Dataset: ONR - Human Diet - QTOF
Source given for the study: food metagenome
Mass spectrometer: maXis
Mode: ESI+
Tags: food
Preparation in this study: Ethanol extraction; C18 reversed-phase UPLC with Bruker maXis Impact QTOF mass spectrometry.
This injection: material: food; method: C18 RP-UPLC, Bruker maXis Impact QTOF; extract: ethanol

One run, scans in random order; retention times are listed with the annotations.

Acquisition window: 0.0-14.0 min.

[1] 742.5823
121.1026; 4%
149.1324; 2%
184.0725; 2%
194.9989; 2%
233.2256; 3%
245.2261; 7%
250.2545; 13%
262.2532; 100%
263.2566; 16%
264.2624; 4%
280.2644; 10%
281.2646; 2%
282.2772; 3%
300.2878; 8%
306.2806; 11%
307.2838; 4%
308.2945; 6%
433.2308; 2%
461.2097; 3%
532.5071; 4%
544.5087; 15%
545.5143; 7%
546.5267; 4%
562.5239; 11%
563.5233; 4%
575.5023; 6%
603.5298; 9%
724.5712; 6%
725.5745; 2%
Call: Likely formula C42H79NO9 ([M+H]+, ion C42H80NO9+). Likely class: Sphingolipids. Estimated probability 0.97. Eluted at 631 s.
Annotated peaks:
724.5712: C42H78NO8+ (H2O lost)
575.5023: C37H67O4+
544.5087: C36H66NO2+
532.5071: C35H66NO2+
308.2945: C20H38NO+
280.2644: C18H34NO+
262.2532: C18H32N+
245.2261: C18H29+

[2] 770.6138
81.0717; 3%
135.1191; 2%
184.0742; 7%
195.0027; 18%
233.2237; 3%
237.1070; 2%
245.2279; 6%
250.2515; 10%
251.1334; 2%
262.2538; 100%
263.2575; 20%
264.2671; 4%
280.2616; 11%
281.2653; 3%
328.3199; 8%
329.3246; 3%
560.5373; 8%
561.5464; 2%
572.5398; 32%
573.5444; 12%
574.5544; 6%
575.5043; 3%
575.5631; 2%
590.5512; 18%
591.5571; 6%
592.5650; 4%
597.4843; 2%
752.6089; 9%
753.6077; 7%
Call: [M+H]+ of HexCer 38:2;O3, C44H83NO9. Estimated probability 0.98. Eluted at 664 s.
Annotated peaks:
590.5512: C38H72NO3+
574.5544: C38H72NO2+
572.5398: C38H70NO2+
328.3199: C20H42NO2+
262.2538: C18H32N+

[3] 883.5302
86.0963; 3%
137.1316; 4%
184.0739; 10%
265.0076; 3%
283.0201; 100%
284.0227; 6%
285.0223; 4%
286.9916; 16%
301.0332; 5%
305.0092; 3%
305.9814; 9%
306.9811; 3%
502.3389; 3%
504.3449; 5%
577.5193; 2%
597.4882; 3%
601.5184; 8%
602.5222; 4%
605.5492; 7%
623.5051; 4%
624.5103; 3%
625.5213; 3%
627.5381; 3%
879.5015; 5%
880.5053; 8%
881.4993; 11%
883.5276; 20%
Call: Likely formula C45H81O13P ([M+Na]+, ion C45H81NaO13P+). Estimated probability 0.90. Eluted at 558 s.
Annotated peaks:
883.5276: C45H81NaO13P+ (precursor)
623.5051: C41H67O4+
301.0332: C15H9O7+
286.9916: C8H9NaO8P+
184.0739: C9H12O4+•
137.1316: C10H17+

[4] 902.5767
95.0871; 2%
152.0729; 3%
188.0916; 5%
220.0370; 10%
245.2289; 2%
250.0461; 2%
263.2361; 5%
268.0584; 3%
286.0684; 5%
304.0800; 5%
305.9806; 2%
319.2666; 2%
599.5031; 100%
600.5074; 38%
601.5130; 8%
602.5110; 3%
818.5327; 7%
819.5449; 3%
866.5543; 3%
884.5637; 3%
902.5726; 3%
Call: Likely formula C47H84NO13P ([M+H]+, ion C47H85NO13P+). Estimated probability 0.97. Eluted at 612 s.
Annotated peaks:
902.5726: C47H85NO13P+ (precursor)
818.5327: C46H77NO9P+ (CH8O4 lost)
599.5031: C39H67O4+
304.0800: C8H19NO9P+
286.0684: C8H17NO8P+
263.2361: C18H31O+
220.0370: C7H11NO5P+
188.0916: C8H14NO4+
Chance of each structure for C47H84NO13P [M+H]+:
CCCCCC=CCC=CCCCCCCCC(=O)OCC(COP(=O)(O)OCCNCC1(O)OCC(O)C(O)C1O)OC(=O)CCCCCCCC=CCC=CCCCCC (in silico) (0.22)
other (0.78)

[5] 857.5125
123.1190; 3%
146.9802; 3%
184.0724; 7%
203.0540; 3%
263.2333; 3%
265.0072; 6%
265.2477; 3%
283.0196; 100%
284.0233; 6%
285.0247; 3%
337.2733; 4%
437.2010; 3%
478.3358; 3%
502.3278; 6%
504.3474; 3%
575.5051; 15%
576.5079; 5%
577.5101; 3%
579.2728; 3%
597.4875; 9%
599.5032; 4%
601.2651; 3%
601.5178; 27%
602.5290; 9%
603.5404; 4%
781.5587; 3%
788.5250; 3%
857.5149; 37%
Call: Likely formula C43H79O13P ([M+Na]+, ion C43H79NaO13P+). Estimated probability 0.97. Eluted at 497 s.
Annotated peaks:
857.5149: C43H79NaO13P+ (precursor)
575.5051: C37H67O4+
337.2733: C21H37O3+
283.0196: C6H13NaO9P+
265.0072: C6H11NaO8P+

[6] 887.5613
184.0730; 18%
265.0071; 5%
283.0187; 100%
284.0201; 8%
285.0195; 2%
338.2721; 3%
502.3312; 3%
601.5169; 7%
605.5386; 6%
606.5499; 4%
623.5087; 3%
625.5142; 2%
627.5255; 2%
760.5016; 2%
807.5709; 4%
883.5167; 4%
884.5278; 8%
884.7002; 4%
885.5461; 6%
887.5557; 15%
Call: Likely formula C45H85O13P ([M+Na]+, ion C45H85NaO13P+). Estimated probability 0.93. Eluted at 545 s.
Annotated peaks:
887.5557: C45H85NaO13P+ (precursor)
283.0187: C6H13NaO9P+
184.0730: C9H12O4+•

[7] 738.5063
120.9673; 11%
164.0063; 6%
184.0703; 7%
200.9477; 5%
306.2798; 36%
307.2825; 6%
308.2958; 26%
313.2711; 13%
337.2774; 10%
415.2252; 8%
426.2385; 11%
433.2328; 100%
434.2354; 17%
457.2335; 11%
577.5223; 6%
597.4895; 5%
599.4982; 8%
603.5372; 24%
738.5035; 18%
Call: Composition C39H74NNaO8P+; not identified further. Estimated probability 0.98. Eluted at 501 s.
Annotated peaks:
738.5035: C39H74NNaO8P+ (precursor)
599.4982: C37H68NaO4+
433.2328: C19H39NaO7P+
415.2252: C21H36O6P+
308.2958: C20H38NO+
306.2798: C20H36NO+

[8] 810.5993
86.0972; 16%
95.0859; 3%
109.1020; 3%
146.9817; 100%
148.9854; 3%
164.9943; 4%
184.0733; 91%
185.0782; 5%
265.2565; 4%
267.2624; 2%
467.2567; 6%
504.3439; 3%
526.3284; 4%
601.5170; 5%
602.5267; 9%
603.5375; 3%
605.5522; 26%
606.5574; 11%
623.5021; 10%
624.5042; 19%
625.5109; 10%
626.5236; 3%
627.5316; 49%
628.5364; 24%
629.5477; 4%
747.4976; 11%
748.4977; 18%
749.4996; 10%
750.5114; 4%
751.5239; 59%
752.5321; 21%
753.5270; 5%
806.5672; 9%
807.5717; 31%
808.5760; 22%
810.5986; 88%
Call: Composition C44H86NNaO8P+; not identified further. Likely class: Glycerophospholipids. Estimated probability 0.95. Eluted at 571 s.
Annotated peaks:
810.5986: C44H86NNaO8P+ (precursor)
751.5239: C41H77NaO8P+ (C3H9N lost)
627.5316: C39H72NaO4+
526.3284: C26H50NNaO6P+
146.9817: C2H5NaO4P+
86.0972: C5H12N+

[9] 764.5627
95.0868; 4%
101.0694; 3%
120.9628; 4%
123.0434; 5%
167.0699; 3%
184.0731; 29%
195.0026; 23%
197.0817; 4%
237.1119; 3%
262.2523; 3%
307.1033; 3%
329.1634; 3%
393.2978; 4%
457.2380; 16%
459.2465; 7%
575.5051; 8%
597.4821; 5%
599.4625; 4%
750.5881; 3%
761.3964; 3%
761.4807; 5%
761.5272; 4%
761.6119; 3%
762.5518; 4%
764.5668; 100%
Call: Level 3: PC O-36:6 | C44H78NO7P | [M+H]+. Eluted at 635 s.
Annotated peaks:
764.5668: C44H79NO7P+ (precursor)
329.1634: C19H23NO4+•
262.2523: C18H32N+
237.1119: C13H17O4+
197.0817: C10H13O4+
184.0731: C5H15NO4P+
167.0699: C9H11O3+
123.0434: C7H7O2+

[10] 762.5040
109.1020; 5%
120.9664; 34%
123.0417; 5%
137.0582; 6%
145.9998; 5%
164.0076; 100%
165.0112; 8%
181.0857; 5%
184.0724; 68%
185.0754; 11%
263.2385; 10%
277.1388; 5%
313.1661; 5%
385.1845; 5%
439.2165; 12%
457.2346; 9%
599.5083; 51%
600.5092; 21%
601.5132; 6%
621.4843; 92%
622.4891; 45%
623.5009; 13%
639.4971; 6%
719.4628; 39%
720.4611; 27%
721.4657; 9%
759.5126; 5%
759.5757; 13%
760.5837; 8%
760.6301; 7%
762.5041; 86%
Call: Composition C41H74NNaO8P+; not identified further. Likely class: Glycerophospholipids. Estimated probability 0.95. Eluted at 655 s.
Annotated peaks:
762.5041: C41H74NNaO8P+ (precursor)
719.4628: C39H69NaO8P+ (C2H5N lost)
621.4843: C39H66NaO4+
457.2346: C23H38O7P+
181.0857: C10H13O3+
164.0076: C2H8NNaO4P+
145.9998: C4H5NO3P+
137.0582: C6H10NaO2+
123.0417: C5H8NaO2+
109.1020: C8H13+
